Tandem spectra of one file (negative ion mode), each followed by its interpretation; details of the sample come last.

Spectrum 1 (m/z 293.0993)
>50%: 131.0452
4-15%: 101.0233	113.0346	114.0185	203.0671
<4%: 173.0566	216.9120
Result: Likely formula C10H18N2O8 ([M-H]-, ion C10H17N2O8-). Retention 9.1 min. CE 30.
Peaks: m/z 101.0233 C4H5O3-; m/z 113.0346 C4H5N2O2-; m/z 114.0185 C4H4NO3-; m/z 131.0452 C4H7N2O3-
Ranked candidates for C10H18N2O8 [M-H]-: NC(=O)CC(N)C(=O)OCC1OC(O)C(O)C(O)C1O, p=0.08; NC(=O)CC(N)C(=O)OCC(=O)C(O)C(O)C(O)CO, p=0.06; something else, p=0.86

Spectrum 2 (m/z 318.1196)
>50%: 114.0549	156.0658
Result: Likely formula C13H21NO8 ([M-H]-, ion C13H20NO8-). Retention 5.1 min. CE 30.
Peaks: m/z 114.0549 C5H8NO2-; m/z 156.0658 C7H10NO3-
Ranked candidates for C13H21NO8 [M-H]-: CC(=O)N1CCCC1C(=O)OC1OC(CO)C(O)C(O)C1O (in silico), p=0.14; something else, p=0.86

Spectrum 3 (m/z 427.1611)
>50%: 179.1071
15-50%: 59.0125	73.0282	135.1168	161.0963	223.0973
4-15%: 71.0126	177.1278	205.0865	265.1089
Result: Likely formula C20H28O10 ([M-H]-, ion C20H27O10-). Retention 6.6 min. CE 30.
Peaks: m/z 59.0125 C2H3O2-; m/z 71.0126 C3H3O2-; m/z 73.0282 C3H5O2-; m/z 135.1168 C10H15-; m/z 161.0963 C11H13O-; m/z 177.1278 C12H17O-; m/z 179.1071 C11H15O2-; m/z 205.0865 C12H13O3-

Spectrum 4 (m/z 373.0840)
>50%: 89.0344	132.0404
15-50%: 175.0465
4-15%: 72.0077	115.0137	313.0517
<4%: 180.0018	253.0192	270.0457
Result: The ion is C8H14N8NaO8-. Another ion of the same compound would help confirm this. Retention 8.5 min. CE 30.
Peaks: m/z 72.0077 C2H2NO2-; m/z 89.0344 C2H5N2O2-; m/z 115.0137 C3H3N2O3-; m/z 132.0404 C3H6N3O3-

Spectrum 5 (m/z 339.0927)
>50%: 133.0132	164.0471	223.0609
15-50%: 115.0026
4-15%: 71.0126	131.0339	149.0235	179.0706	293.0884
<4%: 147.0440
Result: The ion is C12H19O11-. Likely class: Organooxygen compounds. Another ion of the same compound would help confirm this. Retention 5.6 min. CE 30.
Peaks: m/z 71.0126 C3H3O2-; m/z 115.0026 C4H3O4-; m/z 131.0339 C5H7O4-; m/z 133.0132 C4H5O5-; m/z 149.0235 C8H5O3-; m/z 164.0471 C9H8O3-•; m/z 179.0706 C10H11O3-

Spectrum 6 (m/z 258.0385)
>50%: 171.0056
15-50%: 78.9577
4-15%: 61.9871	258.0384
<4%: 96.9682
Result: The ion is C6H13NO8P-. Retention 9.5 min. CE 30.
Peaks: m/z 78.9577 O3P-; m/z 171.0056 C3H8O6P- (C3H5NO2 lost); m/z 258.0384 precursor

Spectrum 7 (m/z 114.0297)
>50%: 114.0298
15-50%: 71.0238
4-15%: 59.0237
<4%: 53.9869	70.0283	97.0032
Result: Likely formula C3H5N3O2 ([M-H]-, ion C3H4N3O2-). Retention 5.5 min. CE 30.
Peaks: m/z 71.0238 C2H3N2O- (HNCO lost); m/z 114.0298 precursor
Ranked candidates for C3H5N3O2 [M-H]-: 1-Aminohydantoin, NN1CC(=O)NC1=O, p=0.32; something else, p=0.68

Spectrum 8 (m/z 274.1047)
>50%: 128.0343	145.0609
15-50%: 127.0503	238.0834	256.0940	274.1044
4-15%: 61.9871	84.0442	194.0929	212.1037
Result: The ion is C10H16N3O6-. Likely class: Carboxylic acids and derivatives. Retention 9.5 min. CE 30.
Peaks: m/z 84.0442 C4H6NO-; m/z 127.0503 C5H7N2O2-; m/z 128.0343 C5H6NO3-; m/z 145.0609 C5H9N2O3-; m/z 194.0929 C9H12N3O2- (CH4O4 lost); m/z 274.1044 precursor

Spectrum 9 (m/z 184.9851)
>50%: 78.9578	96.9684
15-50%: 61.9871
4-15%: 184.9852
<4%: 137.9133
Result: The ion is C3H6O7P-. Retention 10.2 min. CE 30.
Peaks: m/z 78.9578 O3P-; m/z 96.9684 H2O4P- (C3H4O3 lost); m/z 184.9852 precursor

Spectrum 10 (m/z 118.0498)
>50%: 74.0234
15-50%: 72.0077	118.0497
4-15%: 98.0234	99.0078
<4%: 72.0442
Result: Likely formula C4H9NO3 ([M-H]-, ion C4H8NO3-). Retention 8.2 min. CE 30.
Peaks: m/z 72.0077 C2H2NO2- (C2H6O lost); m/z 74.0234 C2H4NO2- (C2H4O lost); m/z 118.0497 precursor
Ranked candidates for C4H9NO3 [M-H]-: threonine, CC(O)C(N)C(=O)O, p=0.25; 2,3-dihydroxybutanamide, CC(O)C(O)C(N)=O, p=0.16; O-methylserine, COCC(N)C(=O)O, p=0.09; something else, p=0.50

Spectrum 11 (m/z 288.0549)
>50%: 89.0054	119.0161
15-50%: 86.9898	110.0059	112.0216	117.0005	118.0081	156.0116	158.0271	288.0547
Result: Best formula C11H15NO6S as [M-H]-; not identified further. Retention 1.7 min. CE 30.
Peaks: m/z 86.9898 C3H3OS-; m/z 89.0054 C3H5OS-; m/z 110.0059 C5H4NS-; m/z 112.0216 C5H6NS-; m/z 117.0005 C4H5O2S-; m/z 119.0161 C4H7O2S-; m/z 156.0116 C6H6NO2S-; m/z 158.0271 C6H8NO2S-; m/z 288.0547 precursor

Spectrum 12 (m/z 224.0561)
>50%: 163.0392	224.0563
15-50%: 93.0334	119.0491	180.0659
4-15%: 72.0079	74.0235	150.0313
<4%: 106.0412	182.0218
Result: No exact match. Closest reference: Tyrosine, NC(Cc1ccc(O)cc1)C(=O)O ([M-H]- 180.0666), shifted by +43.9898 (+CO2). So [M-H]- of C10H11NO5. Likely change: a carboxyl group added. Retention 8.4 min. CE 30.
Peaks: m/z 72.0079 C2H2NO2-; m/z 74.0235 C2H4NO2-; m/z 93.0334 C6H5O-; m/z 119.0491 C8H7O-; m/z 150.0313 C8H6O3-•; m/z 163.0392 C9H7O3- (CH3NO2 lost); m/z 180.0659 C9H10NO3- (CO2 lost); m/z 224.0563 precursor

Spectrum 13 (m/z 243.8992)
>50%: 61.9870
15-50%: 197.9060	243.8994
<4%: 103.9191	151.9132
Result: Unknown. Retention 3.3 min. CE 30.

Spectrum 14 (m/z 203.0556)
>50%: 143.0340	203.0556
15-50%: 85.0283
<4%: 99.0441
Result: Tentative composition C8H11O6-. Retention 7.4 min. CE 30.
Peaks: m/z 85.0283 C4H5O2-; m/z 143.0340 C6H7O4- (C2H4O2 lost); m/z 203.0556 precursor

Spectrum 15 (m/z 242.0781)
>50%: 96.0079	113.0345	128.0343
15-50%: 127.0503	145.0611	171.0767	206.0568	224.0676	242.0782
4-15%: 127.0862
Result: The ion is C9H12N3O5-. Likely class: Carboxylic acids and derivatives. Retention 9.1 min. CE 30.
Peaks: m/z 96.0079 C4H2NO2-; m/z 113.0345 C4H5N2O2-; m/z 127.0503 C5H7N2O2-; m/z 127.0862 C6H11N2O-; m/z 128.0343 C5H6NO3-; m/z 145.0611 C5H9N2O3- (C4H3NO2 lost); m/z 171.0767 C7H11N2O3- (C2HNO2 lost); m/z 242.0782 precursor

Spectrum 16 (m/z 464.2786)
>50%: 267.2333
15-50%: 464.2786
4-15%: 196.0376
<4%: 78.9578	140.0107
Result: LPE 17:1, C22H44NO7P, [M-H]- (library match). The chain is known only by its carbons and double bonds. Retention 5.7 min. CE 30.
Peaks: m/z 78.9578 O3P-; m/z 140.0107 C2H7NO4P-; m/z 464.2786 precursor

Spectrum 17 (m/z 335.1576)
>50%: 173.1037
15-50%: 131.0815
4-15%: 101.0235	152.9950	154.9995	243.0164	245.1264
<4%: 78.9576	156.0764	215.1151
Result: Likely formula C12H24N4O7 ([M-H]-, ion C12H23N4O7-). Likely class: Carboxylic acids and derivatives. Retention 9.7 min. CE 30.
Peaks: m/z 101.0235 C4H5O3-; m/z 131.0815 C5H11N2O2-
Ranked candidates for C12H24N4O7 [M-H]-: NC(N)=NCCCC(NCC(=O)C(O)C(O)C(O)CO)C(=O)O, p=0.09; NC(N)=NCCCC(N)C(=O)OCC(=O)C(O)C(O)C(O)CO, p=0.09; N2-Fructopyranosylarginine, N=C(N)NCCCC(NCC1(O)OCC(O)C(O)C1O)C(=O)O, p=0.03; something else, p=0.79

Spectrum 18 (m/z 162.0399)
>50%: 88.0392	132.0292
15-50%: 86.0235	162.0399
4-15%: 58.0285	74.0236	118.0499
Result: Likely formula C5H9NO5 ([M-H]-, ion C5H8NO5-). Retention 7.7 min. CE 30.
Peaks: m/z 58.0285 C2H4NO-; m/z 74.0236 C2H4NO2- (C3H4O3 lost); m/z 86.0235 C3H4NO2- (C2H4O3 lost); m/z 88.0392 C3H6NO2- (C2H2O3 lost); m/z 118.0499 C4H8NO3- (CO2 lost); m/z 132.0292 C4H6NO4- (CH2O lost); m/z 162.0399 precursor
Ranked candidates for C5H9NO5 [M-H]-: 2-(2,3-dihydroxypropanoylamino)acetic acid, O=C(O)CNC(=O)C(O)CO (in silico), p=0.20; something else, p=0.80

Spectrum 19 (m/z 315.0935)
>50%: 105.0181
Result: The ion is C10H19O11-. Retention 7.7 min. CE 30.
Peaks: m/z 105.0181 C3H5O4-

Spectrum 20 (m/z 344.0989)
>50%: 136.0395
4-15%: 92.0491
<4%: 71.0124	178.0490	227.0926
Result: The ion is C14H18NO9-. Retention 3.8 min. CE 30.
Peaks: m/z 92.0491 C6H6N-; m/z 136.0395 C7H6NO2-
Ranked candidates for C13H17NO7 [M+HCOO]-: anthraniloyl-O-glucose, Nc1ccccc1C(=O)OC1OC(CO)C(O)C(O)C1O, p=0.13; NC(=O)c1ccc(OC2OC(CO)C(O)C(O)C2O)cc1, p=0.05; p-PAPA-Glc, Nc1ccc(C(=O)OC2OC(CO)C(O)C(O)C2O)cc1, p=0.04; something else, p=0.78

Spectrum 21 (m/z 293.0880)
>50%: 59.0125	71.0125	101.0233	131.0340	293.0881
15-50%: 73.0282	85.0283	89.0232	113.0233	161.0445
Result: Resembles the [M-H]- spectrum of Dihydrocatalpol (OCC1OC(OC2OCCC3C(O)C4OC4(CO)C23)C(O)C(O)C1O, m/z 363.1297); the precursor differs by -C4H6O. That gives C11H18O9 ([M-H]-). The link is tentative. Retention 5.6 min. CE 30.
Peaks: m/z 59.0125 C2H3O2-; m/z 71.0125 C3H3O2-; m/z 89.0232 C3H5O3-; m/z 101.0233 C4H5O3-; m/z 113.0233 C5H5O3-; m/z 131.0340 C5H7O4-; m/z 293.0881 precursor

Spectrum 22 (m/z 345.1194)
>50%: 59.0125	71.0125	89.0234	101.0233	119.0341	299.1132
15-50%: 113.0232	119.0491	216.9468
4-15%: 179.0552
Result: The ion is C15H21O9-. Retention 4.4 min. CE 30.
Peaks: m/z 59.0125 C2H3O2-; m/z 71.0125 C3H3O2-; m/z 89.0234 C3H5O3-; m/z 101.0233 C4H5O3-; m/z 113.0232 C5H5O3-; m/z 119.0341 C4H7O4-; m/z 119.0491 C8H7O-; m/z 179.0552 C6H11O6-

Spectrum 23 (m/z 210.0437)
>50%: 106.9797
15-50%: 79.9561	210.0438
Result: Tentative composition C6H12NO5S-. Likely class: Organic sulfonic acids and derivatives. Retention 7.6 min. CE 30.
Peaks: m/z 106.9797 C2H3O3S-; m/z 210.0438 precursor

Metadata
Organism or sample type: Arabidopsis thaliana
MS platform: Thermo Q Exactive HF hybrid Orbitrap
Material: plant tissue
Method: HILIC amide, negative mode
Study: Arabidopsis Nit1 knockout metabolomics
